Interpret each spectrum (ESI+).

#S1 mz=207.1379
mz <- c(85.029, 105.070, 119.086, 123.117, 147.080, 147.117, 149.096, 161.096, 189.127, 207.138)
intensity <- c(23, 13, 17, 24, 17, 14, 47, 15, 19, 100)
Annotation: Main product ions: 189.127 C13H17O+, 149.096 C10H13O+, 147.080 C10H11O+, 123.117 C9H15+, 119.086 C9H11+, 85.029 C4H5O2+. Composition C13H19O2+; not identified further. Estimated probability 0.99. Elutes at 2.3 min.

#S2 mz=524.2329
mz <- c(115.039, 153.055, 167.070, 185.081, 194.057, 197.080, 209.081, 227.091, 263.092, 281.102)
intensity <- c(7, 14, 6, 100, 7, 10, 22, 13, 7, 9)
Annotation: Peaks explained: 227.091 C11H15O5+, 209.081 C11H13O4+, 185.081 C9H13O4+, 153.055 C8H9O3+. Likely formula C22H34O13 ([M+NH4]+, ion C22H38NO13+). Estimated probability 0.99. Elutes at 2.2 min.

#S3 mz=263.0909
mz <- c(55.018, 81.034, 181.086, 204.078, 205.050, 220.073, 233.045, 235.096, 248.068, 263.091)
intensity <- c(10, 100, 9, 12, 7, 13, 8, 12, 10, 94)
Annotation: Peaks explained: 235.096 C13H15O4+, 81.034 C5H5O+, 55.018 C3H3O+. Composition C14H15O5+; not identified further. Estimated probability 0.99. Elutes at 2.2 min.

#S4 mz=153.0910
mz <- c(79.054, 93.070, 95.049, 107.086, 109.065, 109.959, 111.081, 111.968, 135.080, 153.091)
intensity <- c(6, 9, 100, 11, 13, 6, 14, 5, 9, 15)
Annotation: Fragments: 111.081 C7H11O+, 95.049 C6H7O+. Composition C9H13O2+; not identified further. Estimated probability 1.00. Elutes at 2.3 min.
Chance of each structure for C9H12O2 [M+H]+: 4-(5-methyl-2-furanyl)-2-butanone, CC(=O)CCc1ccc(C)o1 (0.09) | 4-(2'-furyl-5'-methyl)-butan-2-one, CC(=O)CCCc1ccco1 (0.06) | other (0.85)

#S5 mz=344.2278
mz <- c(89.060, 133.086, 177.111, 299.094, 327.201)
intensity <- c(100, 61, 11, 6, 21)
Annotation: Assigned ions: 327.201 C14H31O8+, 177.111 C8H17O4+, 133.086 C6H13O3+, 89.060 C4H9O2+. C14H30O8, seen as [M+NH4]+; assigned to heptaethylene glycol, OCCOCCOCCOCCOCCOCCOCCO. Class: Organooxygen compounds. Estimated probability 0.95. Elutes at 2.3 min.
Chance of each structure for C14H30O8 [M+NH4]+: heptaethylene glycol, OCCOCCOCCOCCOCCOCCOCCO (0.95) | other (0.05)

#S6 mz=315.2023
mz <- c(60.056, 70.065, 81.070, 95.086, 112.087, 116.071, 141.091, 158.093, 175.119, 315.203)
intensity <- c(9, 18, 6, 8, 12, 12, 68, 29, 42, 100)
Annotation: Fragment formulas: 175.119 C6H15N4O2+, 158.093 C6H12N3O2+, 141.091 C8H13O2+. Level 3: related to the [M+H]+ ion of a known compound, CCCC=CC(=O)NC(CCCNC(=N)N)C(=O)O, with +C2H4O (+44.0262 Da). Ion C14H27N4O4+, neutral C14H26N4O4. The link is tentative. Elutes at 2.3 min.

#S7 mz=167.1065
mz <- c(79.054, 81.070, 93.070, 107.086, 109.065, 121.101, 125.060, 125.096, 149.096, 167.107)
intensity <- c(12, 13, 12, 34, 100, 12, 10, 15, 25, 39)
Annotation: Fragments: 149.096 C10H13O+, 125.096 C8H13O+, 121.101 C9H13+, 109.065 C7H9O+, 107.086 C8H11+, 81.070 C6H9+. Composition C10H15O2+; not identified further. Estimated probability 1.00. Elutes at 2.3 min.

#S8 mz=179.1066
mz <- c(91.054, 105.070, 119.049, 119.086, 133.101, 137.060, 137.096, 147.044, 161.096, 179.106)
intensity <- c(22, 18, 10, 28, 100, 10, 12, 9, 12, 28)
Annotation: Main product ions: 133.101 C10H13+, 119.086 C9H11+, 91.054 C7H7+. Likely formula C11H14O2 ([M+H]+, ion C11H15O2+). Estimated probability 0.75. Elutes at 2.4 min.
Chance of each structure: Loliolide, CC1(C)CC(O)CC2(C)OC(=O)C=C12 as [M+H-H2O]+ (0.19) | 4a,7-dimethyl-6,8a-dihydro-5H-chromen-2-one, CC1=CC2OC(=O)C=CC2(C)CC1 as [M+H]+ (0.04) | other (0.77)

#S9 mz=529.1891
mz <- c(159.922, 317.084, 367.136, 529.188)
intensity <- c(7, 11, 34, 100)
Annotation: Assigned ions: 367.136 C16H24NaO8+, 317.084 C11H18NaO9+. Composition C22H34NaO13+; not identified further. Estimated probability 0.94. Elutes at 2.3 min.
Chance of each structure for C22H34O13 [M+Na]+: COc1ccc(CCOC2OC(COC3OC(CO)C(O)C(O)C3O)C(O)C(O)C2O)cc1OC (0.08) | COc1cc(CCCOC2OC(CO)C(O)C(O)C2O)ccc1OC1OC(CO)C(O)C(O)C1O (0.03) | other (0.89)

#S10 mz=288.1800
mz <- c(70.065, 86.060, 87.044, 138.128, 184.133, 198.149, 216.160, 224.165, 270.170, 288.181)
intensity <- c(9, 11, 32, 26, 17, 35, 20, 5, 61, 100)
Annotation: Assigned ions: 270.170 C14H24NO4+, 216.160 C11H22NO3+, 198.149 C11H20NO2+, 184.133 C10H18NO2+, 138.128 C9H16N+, 87.044 C4H7O2+. Composition C14H26NO5+; not identified further. Estimated probability 0.98. Elutes at 2.3 min.

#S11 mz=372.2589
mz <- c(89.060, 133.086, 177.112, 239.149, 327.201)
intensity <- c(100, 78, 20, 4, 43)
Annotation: Likely formula C16H34O8 ([M+NH4]+, ion C16H38NO8+). Class: Organooxygen compounds. Estimated probability 0.95. Elutes at 2.2 min.
Chance of each structure for C16H34O8 [M+NH4]+: CCOCCOCCOCCOCCOCCOCCOCCO (0.20) | other (0.80)

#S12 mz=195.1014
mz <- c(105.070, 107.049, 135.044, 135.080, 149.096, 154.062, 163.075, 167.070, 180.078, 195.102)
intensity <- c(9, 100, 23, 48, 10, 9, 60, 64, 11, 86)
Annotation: Fragments: 167.070 C9H11O3+, 163.075 C10H11O2+, 107.049 C7H7O+. Composition C11H15O3+; not identified further. Estimated probability 1.00. Elutes at 2.3 min.

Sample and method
Acquired on: Q Exactive
Run type: blank
Method: C18 RP-UHPLC Q Exactive positive
Study: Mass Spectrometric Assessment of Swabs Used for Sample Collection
